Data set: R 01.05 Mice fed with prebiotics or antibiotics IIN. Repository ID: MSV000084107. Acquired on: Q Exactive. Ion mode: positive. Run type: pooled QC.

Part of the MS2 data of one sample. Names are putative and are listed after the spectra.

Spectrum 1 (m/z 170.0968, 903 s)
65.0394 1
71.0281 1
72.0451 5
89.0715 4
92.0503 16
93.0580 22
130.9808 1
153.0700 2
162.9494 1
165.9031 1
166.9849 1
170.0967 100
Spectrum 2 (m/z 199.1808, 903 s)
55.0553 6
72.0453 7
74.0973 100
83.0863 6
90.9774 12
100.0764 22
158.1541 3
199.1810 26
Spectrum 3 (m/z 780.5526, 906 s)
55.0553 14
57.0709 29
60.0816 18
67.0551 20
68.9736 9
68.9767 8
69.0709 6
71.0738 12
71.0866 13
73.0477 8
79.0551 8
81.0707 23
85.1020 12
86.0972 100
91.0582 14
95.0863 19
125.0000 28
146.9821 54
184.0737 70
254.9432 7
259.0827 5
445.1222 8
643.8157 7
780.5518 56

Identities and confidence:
1 (170.0968): The ion is C12H12N+.
Assigned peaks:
- 65.0394 = C5H5+
- 92.0503 = C6H6N+
- 93.0580 = C6H7N+•
- 153.0700 = C12H9+
- 170.0967 = C12H12N+ (precursor)
2 (199.1808): Likely formula C11H22N2O ([M+H]+, ion C11H23N2O+).
Possible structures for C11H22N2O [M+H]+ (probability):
- 0.20 3-cyclohexyl-1,1-diethylurea, CCN(CC)C(=O)NC1CCCCC1
- 0.80 not listed
Assigned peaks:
- 55.0553 = C4H7+
- 72.0453 = C3H6NO+
- 74.0973 = C4H12N+
- 83.0863 = C6H11+
- 100.0764 = C5H10NO+
- 199.1810 = C11H23N2O+ (precursor)
3 (780.5526): [M+Na]+ of PC 34:2, C42H80NO8P. Another ion of the same compound would help confirm this.
Assigned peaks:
- 55.0553 = C4H7+
- 57.0709 = C4H9+
- 60.0816 = C3H10N+
- 67.0551 = C5H7+
- 69.0709 = C5H9+
- 71.0866 = C5H11+
- 79.0551 = C6H7+
- 81.0707 = C6H9+
- 85.1020 = C6H13+
- 86.0972 = C5H12N+
- 95.0863 = C7H11+
- 146.9821 = C2H5NaO4P+
- 780.5518 = C42H80NNaO8P+ (precursor)
